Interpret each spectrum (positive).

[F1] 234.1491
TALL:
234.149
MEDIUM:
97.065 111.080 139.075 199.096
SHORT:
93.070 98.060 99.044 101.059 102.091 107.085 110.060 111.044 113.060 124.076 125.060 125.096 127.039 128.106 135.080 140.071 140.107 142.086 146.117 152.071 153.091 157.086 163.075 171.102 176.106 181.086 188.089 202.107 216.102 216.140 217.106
Composition C14H20NO2+; not identified further. Observed at 1.7 min.
Peaks:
- 93.070 = C7H9+ (C7H11NO2 lost)
- 97.065 = C6H9O+ (C8H11NO lost)
- 98.060 = C5H8NO+ (C9H12O lost)
- 99.044 = C5H7O2+ (C9H13N lost)
- 101.059 = C5H9O2+ (C9H11N lost)
- 102.091 = C5H12NO+ (C9H8O lost)
- 107.085 = C8H11+ (C6H9NO2 lost)
- 110.060 = C6H8NO+ (C8H12O lost)
- 111.044 = C6H7O2+ (C8H13N lost)
- 111.080 = C7H11O+ (C7H9NO lost)
- 113.060 = C6H9O2+ (C8H11N lost)
- 124.076 = C7H10NO+ (C7H10O lost)
- 125.060 = C7H9O2+ (C7H11N lost)
- 125.096 = C8H13O+ (C6H7NO lost)
- 128.106 = C7H14NO+ (C7H6O lost)
- 135.080 = C9H11O+ (C5H9NO lost)
- 139.075 = C8H11O2+ (C6H9N lost)
- 140.071 = C7H10NO2+ (C7H10 lost)
- 140.107 = C8H14NO+ (C6H6O lost)
- 142.086 = C7H12NO2+ (C7H8 lost)
- 146.117 = C7H16NO2+ (C7H4 lost)
- 152.071 = C8H10NO2+ (C6H10 lost)
- 153.091 = C9H13O2+ (C5H7N lost)
- 163.075 = C10H11O2+ (C4H9N lost)
- 176.106 = C11H14NO+ (C3H6O lost)
- 234.149 = C14H20NO2+ precursor

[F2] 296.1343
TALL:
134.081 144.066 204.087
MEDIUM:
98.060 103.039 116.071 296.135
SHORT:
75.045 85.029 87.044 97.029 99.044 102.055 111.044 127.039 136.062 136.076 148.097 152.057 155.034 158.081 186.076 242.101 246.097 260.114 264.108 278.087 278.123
Likely formula C11H21NO8 ([M+H]+, ion C11H22NO8+). Observed at 0.9 min.
Peaks:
- 98.060 = C5H8NO+ (C6H14O7 lost)
- 103.039 = C4H7O3+ (C7H15NO5 lost)
- 116.071 = C5H10NO2+ (C6H12O6 lost)
- 134.081 = C5H12NO3+ (C6H10O5 lost)
- 144.066 = C6H10NO3+ (C5H12O5 lost)
- 204.087 = C8H14NO5+ (C3H8O3 lost)
- 278.123 = C11H20NO7+ (H2O lost)
- 296.135 = C11H22NO8+ precursor

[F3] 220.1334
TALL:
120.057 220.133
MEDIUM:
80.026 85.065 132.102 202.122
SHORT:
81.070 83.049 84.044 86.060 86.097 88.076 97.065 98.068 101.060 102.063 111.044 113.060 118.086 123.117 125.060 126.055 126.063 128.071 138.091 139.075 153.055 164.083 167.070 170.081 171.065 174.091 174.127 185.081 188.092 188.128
Best ion formula, uncertain: C13H18NO2+. Observed at 1.7 min.
Peaks:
- 80.026 = C5H4O+•
- 85.065 = C5H9O+ (C8H9NO lost)
- 88.076 = C4H10NO+ (C9H8O lost)
- 97.065 = C6H9O+ (C7H9NO lost)
- 111.044 = C6H7O2+ (C7H11N lost)
- 113.060 = C6H9O2+ (C7H9N lost)
- 118.086 = C5H12NO2+ (C8H6 lost)
- 120.057 = C8H8O+•
- 123.117 = C9H15+ (C4H3NO2 lost)
- 125.060 = C7H9O2+ (C6H9N lost)
- 128.071 = C6H10NO2+ (C7H8 lost)
- 132.102 = C6H14NO2+ (C7H4 lost)
- 174.127 = C12H16N+ (CH2O2 lost)
- 202.122 = C13H16NO+ (H2O lost)
- 220.133 = C13H18NO2+ precursor

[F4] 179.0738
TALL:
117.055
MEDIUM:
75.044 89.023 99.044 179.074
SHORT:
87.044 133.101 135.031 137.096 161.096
(4-carboxy-3-hydroxybutyl)-dimethylsulfanium, C[S+](C)CCC(O)CC(=O)O or a close isomer (C7H15O3S, [M]+). Observed at 0.8 min.
Peaks:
- 75.044 = C3H7O2+ (C4H8OS lost)
- 89.023 = C3H5O3+ (C4H10S lost)
- 99.044 = C5H7O2+ (C2H8OS lost)
- 117.055 = C5H9O3+ (C2H6S lost)
- 179.074 = C7H15O3S+ precursor

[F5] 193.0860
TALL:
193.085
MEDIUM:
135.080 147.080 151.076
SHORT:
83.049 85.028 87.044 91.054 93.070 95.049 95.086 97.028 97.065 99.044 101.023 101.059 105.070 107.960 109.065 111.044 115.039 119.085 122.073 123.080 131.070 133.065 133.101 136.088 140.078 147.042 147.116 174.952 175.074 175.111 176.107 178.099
Composition C11H13O3+; not identified further. Observed at 1.1 min.
Peaks:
- 83.049 = C5H7O+ (C6H6O2 lost)
- 85.028 = C4H5O2+ (C7H8O lost)
- 87.044 = C4H7O2+ (C7H6O lost)
- 91.054 = C7H7+ (C4H6O3 lost)
- 93.070 = C7H9+ (C4H4O3 lost)
- 95.049 = C6H7O+ (C5H6O2 lost)
- 95.086 = C7H11+ (C4H2O3 lost)
- 97.028 = C5H5O2+ (C6H8O lost)
- 97.065 = C6H9O+ (C5H4O2 lost)
- 99.044 = C5H7O2+ (C6H6O lost)
- 101.023 = C4H5O3+ (C7H8 lost)
- 101.059 = C5H9O2+ (C6H4O lost)
- 105.070 = C8H9+ (C3H4O3 lost)
- 109.065 = C7H9O+ (C4H4O2 lost)
- 111.044 = C6H7O2+ (C5H6O lost)
- 115.039 = C5H7O3+ (C6H6 lost)
- 119.085 = C9H11+ (C2H2O3 lost)
- 133.065 = C9H9O+ (C2H4O2 lost)
- 135.080 = C9H11O+ (C2H2O2 lost)
- 136.088 = C9H12O+•
- 147.080 = C10H11O+ (CH2O2 lost)
- 151.076 = C9H11O2+ (C2H2O lost)
- 193.085 = C11H13O3+ precursor

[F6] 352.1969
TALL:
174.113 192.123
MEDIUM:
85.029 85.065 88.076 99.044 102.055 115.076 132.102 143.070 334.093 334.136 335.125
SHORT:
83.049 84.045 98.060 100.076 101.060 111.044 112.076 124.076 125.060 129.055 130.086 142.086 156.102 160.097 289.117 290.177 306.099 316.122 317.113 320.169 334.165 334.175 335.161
Likely formula C15H29NO8 ([M+H]+, ion C15H30NO8+). Likely class: Organooxygen compounds. Observed at 2.0 min.
Peaks:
- 83.049 = C5H7O+
- 85.029 = C4H5O2+
- 85.065 = C5H9O+
- 88.076 = C4H10NO+
- 99.044 = C5H7O2+
- 102.055 = C4H8NO2+
- 111.044 = C6H7O2+
- 112.076 = C6H10NO+
- 115.076 = C6H11O2+
- 132.102 = C6H14NO2+
- 142.086 = C7H12NO2+
- 143.070 = C7H11O3+
- 174.113 = C8H16NO3+ (C7H14O5 lost)
- 192.123 = C8H18NO4+ (C7H12O4 lost)
- 320.169 = C14H26NO7+ (CH4O lost)

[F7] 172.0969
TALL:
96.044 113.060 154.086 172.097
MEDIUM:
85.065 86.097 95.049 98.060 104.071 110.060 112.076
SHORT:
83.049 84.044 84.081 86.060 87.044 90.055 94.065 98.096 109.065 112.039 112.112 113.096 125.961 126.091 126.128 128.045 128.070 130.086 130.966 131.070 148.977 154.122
Composition C8H14NO3+; not identified further. Observed at 2.2 min.
Peaks:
- 85.065 = C5H9O+ (C3H5NO2 lost)
- 86.060 = C4H8NO+ (C4H6O2 lost)
- 86.097 = C5H12N+ (C3H2O3 lost)
- 87.044 = C4H7O2+ (C4H7NO lost)
- 95.049 = C6H7O+ (C2H7NO2 lost)
- 96.044 = C5H6NO+ (C3H8O2 lost)
- 98.060 = C5H8NO+ (C3H6O2 lost)
- 98.096 = C6H12N+ (C2H2O3 lost)
- 104.071 = C4H10NO2+ (C4H4O lost)
- 110.060 = C6H8NO+ (C2H6O2 lost)
- 112.076 = C6H10NO+ (C2H4O2 lost)
- 113.060 = C6H9O2+ (C2H5NO lost)
- 131.070 = C6H11O3+ (C2H3N lost)
- 154.086 = C8H12NO2+ (H2O lost)
- 172.097 = C8H14NO3+ precursor

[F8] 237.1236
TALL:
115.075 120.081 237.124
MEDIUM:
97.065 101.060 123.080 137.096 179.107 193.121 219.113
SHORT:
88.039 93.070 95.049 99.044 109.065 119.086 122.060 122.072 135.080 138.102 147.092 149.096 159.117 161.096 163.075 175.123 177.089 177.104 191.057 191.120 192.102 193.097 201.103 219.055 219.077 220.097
Composition C12H17N2O3+; not identified further. Observed at 2.0 min.
Peaks:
- 97.065 = C6H9O+ (C6H8N2O2 lost)
- 101.060 = C5H9O2+ (C7H8N2O lost)
- 115.075 = C6H11O2+ (C6H6N2O lost)
- 120.081 = C8H10N+ (C4H7NO3 lost)
- 137.096 = C9H13O+ (C3H4N2O2 lost)
- 179.107 = C11H15O2+ (CH2N2O lost)
- 219.113 = C12H15N2O2+ (H2O lost)
- 220.097 = C12H14NO3+ (NH3 lost)
- 237.124 = C12H17N2O3+ precursor

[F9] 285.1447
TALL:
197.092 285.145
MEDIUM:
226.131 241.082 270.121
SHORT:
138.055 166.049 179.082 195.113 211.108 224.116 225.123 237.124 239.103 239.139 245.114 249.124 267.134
Neutral formula C13H20N2O5 ([M+H]+); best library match Palythene, SMILES CC=CNC1=C(OC)C(=NCC(=O)O)CC(O)(CO)C1. Could also be CCC=NC1=C(OC)C(=NCC(=O)O)CC(O)(CO)C1. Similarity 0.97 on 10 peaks. Observed at 1.5 min.
Peaks:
- 138.055 = C7H8NO2+ (C6H13NO3 lost)
- 179.082 = C9H11N2O2+ (C4H10O3 lost)
- 195.113 = C10H15N2O2+ (C3H6O3 lost)
- 197.092 = C9H13N2O3+ (C4H8O2 lost)
- 226.131 = C11H18N2O3+•
- 239.103 = C11H15N2O4+ (C2H6O lost)
- 241.082 = C10H13N2O5+ (C3H8 lost)
- 267.134 = C13H19N2O4+ (H2O lost)
- 270.121 = C12H18N2O5+•
- 285.145 = C13H21N2O5+ precursor

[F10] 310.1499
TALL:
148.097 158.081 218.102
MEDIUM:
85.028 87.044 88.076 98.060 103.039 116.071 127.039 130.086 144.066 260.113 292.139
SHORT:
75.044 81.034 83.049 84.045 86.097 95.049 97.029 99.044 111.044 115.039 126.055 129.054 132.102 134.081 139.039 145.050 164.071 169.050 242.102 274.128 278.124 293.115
Composition C12H24NO8+; not identified further. Observed at 1.0 min.
Peaks:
- 85.028 = C4H5O2+
- 86.097 = C5H12N+
- 87.044 = C4H7O2+
- 88.076 = C4H10NO+
- 98.060 = C5H8NO+
- 99.044 = C5H7O2+
- 103.039 = C4H7O3+
- 116.071 = C5H10NO2+ (C7H14O6 lost)
- 127.039 = C6H7O3+ (C6H17NO5 lost)
- 130.086 = C6H12NO2+ (C6H12O6 lost)
- 144.066 = C6H10NO3+ (C6H14O5 lost)
- 148.097 = C6H14NO3+ (C6H10O5 lost)
- 158.081 = C7H12NO3+ (C5H12O5 lost)
- 218.102 = C9H16NO5+ (C3H8O3 lost)
- 242.102 = C11H16NO5+ (CH8O3 lost)
- 260.113 = C11H18NO6+ (CH6O2 lost)
- 274.128 = C12H20NO6+ (2 H2O lost)
- 278.124 = C11H20NO7+ (CH4O lost)
- 292.139 = C12H22NO7+ (H2O lost)

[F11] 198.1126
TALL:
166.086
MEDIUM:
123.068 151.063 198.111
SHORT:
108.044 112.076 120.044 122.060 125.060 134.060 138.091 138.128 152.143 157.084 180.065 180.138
Likely formula C10H15NO3 ([M+H]+, ion C10H16NO3+). Observed at 2.0 min.
Peaks:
- 120.044 = C7H6NO+ (C3H10O2 lost)
- 151.063 = C8H9NO2+•
- 166.086 = C9H12NO2+ (CH4O lost)
- 198.111 = C10H16NO3+ precursor

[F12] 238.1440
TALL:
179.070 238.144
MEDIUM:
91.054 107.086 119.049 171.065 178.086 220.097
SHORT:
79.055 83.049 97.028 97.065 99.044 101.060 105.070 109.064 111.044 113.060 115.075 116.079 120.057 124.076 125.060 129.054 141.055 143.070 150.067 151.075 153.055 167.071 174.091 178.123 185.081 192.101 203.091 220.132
Composition C13H20NO3+; not identified further. Observed at 1.2 min.
Peaks:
- 91.054 = C7H7+ (C6H13NO3 lost)
- 107.086 = C8H11+ (C5H9NO3 lost)
- 115.075 = C6H11O2+ (C7H9NO lost)
- 119.049 = C8H7O+ (C5H13NO2 lost)
- 124.076 = C7H10NO+ (C6H10O2 lost)
- 141.055 = C7H9O3+ (C6H11N lost)
- 178.086 = C10H12NO2+ (C3H8O lost)
- 179.070 = C10H11O3+ (C3H9N lost)
- 238.144 = C13H20NO3+ precursor

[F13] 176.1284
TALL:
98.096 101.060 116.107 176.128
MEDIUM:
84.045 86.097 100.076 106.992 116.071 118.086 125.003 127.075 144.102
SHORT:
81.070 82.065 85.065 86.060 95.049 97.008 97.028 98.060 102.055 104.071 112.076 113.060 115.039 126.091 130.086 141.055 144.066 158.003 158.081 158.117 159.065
Likely formula C8H17NO3 ([M+H]+, ion C8H18NO3+). Observed at 1.0 min.
Peaks:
- 84.045 = C4H6NO+ (C4H12O2 lost)
- 86.097 = C5H12N+ (C3H6O3 lost)
- 98.096 = C6H12N+ (C2H6O3 lost)
- 100.076 = C5H10NO+ (C3H8O2 lost)
- 101.060 = C5H9O2+ (C3H9NO lost)
- 116.071 = C5H10NO2+ (C3H8O lost)
- 116.107 = C6H14NO+ (C2H4O2 lost)
- 118.086 = C5H12NO2+ (C3H6O lost)
- 127.075 = C7H11O2+ (CH7NO lost)
- 144.102 = C7H14NO2+ (CH4O lost)
- 176.128 = C8H18NO3+ precursor

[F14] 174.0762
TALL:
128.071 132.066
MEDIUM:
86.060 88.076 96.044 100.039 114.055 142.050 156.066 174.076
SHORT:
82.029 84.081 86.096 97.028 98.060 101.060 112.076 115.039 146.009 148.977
Likely formula C7H11NO4 ([M+H]+, ion C7H12NO4+). Likely class: Carboxylic acids and derivatives. Observed at 1.7 min.
Peaks:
- 86.060 = C4H8NO+ (C3H4O3 lost)
- 88.076 = C4H10NO+ (C3H2O3 lost)
- 96.044 = C5H6NO+ (C2H6O3 lost)
- 98.060 = C5H8NO+ (C2H4O3 lost)
- 100.039 = C4H6NO2+ (C3H6O2 lost)
- 101.060 = C5H9O2+ (C2H3NO2 lost)
- 114.055 = C5H8NO2+ (C2H4O2 lost)
- 128.071 = C6H10NO2+ (CH2O2 lost)
- 132.066 = C5H10NO3+ (C2H2O lost)
- 142.050 = C6H8NO3+ (CH4O lost)
- 156.066 = C7H10NO3+ (H2O lost)
- 174.076 = C7H12NO4+ precursor

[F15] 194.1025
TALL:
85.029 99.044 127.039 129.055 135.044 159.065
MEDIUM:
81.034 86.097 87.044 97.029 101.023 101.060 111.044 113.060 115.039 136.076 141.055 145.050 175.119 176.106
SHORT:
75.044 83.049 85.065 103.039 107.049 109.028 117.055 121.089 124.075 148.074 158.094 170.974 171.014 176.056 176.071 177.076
Likely formula C7H12O5 ([M+NH4]+, ion C7H16NO5+). Observed at 1.0 min.
Peaks:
- 81.034 = C5H5O+ (C2H11NO4 lost)
- 85.029 = C4H5O2+ (C3H11NO3 lost)
- 87.044 = C4H7O2+ (C3H9NO3 lost)
- 97.029 = C5H5O2+ (C2H11NO3 lost)
- 99.044 = C5H7O2+ (C2H9NO3 lost)
- 101.023 = C4H5O3+ (C3H11NO2 lost)
- 101.060 = C5H9O2+ (C2H7NO3 lost)
- 103.039 = C4H7O3+ (C3H9NO2 lost)
- 111.044 = C6H7O2+ (CH9NO3 lost)
- 113.060 = C6H9O2+ (CH7NO3 lost)
- 115.039 = C5H7O3+ (C2H9NO2 lost)
- 127.039 = C6H7O3+ (CH9NO2 lost)
- 129.055 = C6H9O3+ (CH7NO2 lost)
- 141.055 = C7H9O3+ (2 H2O + NH3 lost)
- 145.050 = C6H9O4+ (CH7NO lost)
- 159.065 = C7H11O4+ (H2O + NH3 lost)
- 177.076 = C7H13O5+ (NH3 lost)

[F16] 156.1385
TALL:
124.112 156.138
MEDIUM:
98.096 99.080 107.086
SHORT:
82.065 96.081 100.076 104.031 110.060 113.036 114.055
Likely formula C9H17NO ([M+H]+, ion C9H18NO+). Observed at 1.1 min.
Peaks:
- 98.096 = C6H12N+ (C3H6O lost)
- 99.080 = C6H11O+ (C3H7N lost)
- 107.086 = C8H11+ (CH7NO lost)
- 124.112 = C8H14N+ (CH4O lost)
- 156.138 = C9H18NO+ precursor

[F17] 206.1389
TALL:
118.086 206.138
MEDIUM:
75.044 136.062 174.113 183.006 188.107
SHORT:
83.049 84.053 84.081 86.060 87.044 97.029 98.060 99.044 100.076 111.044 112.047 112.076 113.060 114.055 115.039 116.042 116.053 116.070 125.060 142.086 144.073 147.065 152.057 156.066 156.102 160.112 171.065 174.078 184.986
Composition C9H20NO4+; not identified further. Observed at 1.1 min.
Peaks:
- 75.044 = C3H7O2+ (C6H13NO2 lost)
- 99.044 = C5H7O2+ (C4H13NO2 lost)
- 118.086 = C5H12NO2+ (C4H8O2 lost)
- 147.065 = C6H11O4+ (C3H9N lost)
- 174.113 = C8H16NO3+ (CH4O lost)
- 206.138 = C9H20NO4+ precursor

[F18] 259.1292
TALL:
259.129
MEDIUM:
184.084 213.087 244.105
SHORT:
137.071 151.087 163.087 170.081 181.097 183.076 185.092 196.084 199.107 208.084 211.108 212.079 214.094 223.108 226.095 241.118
Likely formula C11H18N2O5 ([M+H]+, ion C11H19N2O5+). Observed at 1.0 min.
Structure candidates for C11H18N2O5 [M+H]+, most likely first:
- aplysiapalythine C, CN=C1CC(O)(CO)CC(NCC(=O)O)=C1OC, p=0.29
- COC1=C(NC=C(O)CO)CC(O)(CO)CC1=N (in silico), p=0.06
- not listed, p=0.65
Peaks:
- 151.087 = C8H11N2O+ (C3H8O4 lost)
- 163.087 = C9H11N2O+ (C2H8O4 lost)
- 170.081 = C8H12NO3+ (C3H7NO2 lost)
- 184.084 = C8H12N2O3+•
- 185.092 = C8H13N2O3+ (C3H6O2 lost)
- 199.107 = C9H15N2O3+ (C2H4O2 lost)
- 211.108 = C10H15N2O3+ (CH4O2 lost)
- 212.079 = C9H12N2O4+•
- 213.087 = C9H13N2O4+ (C2H6O lost)
- 223.108 = C11H15N2O3+ (2 H2O lost)
- 241.118 = C11H17N2O4+ (H2O lost)
- 244.105 = C10H16N2O5+•
- 259.129 = C11H19N2O5+ precursor

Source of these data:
Source given for the study: environmental samples
MS platform: Q Exactive
Preparation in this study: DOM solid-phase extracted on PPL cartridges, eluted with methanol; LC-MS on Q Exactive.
Setting: water depth 18 m
Extract: PPL solid-phase extraction, methanol
Material: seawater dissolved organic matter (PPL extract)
Project: DOM - Patagonia Fjord
Tags: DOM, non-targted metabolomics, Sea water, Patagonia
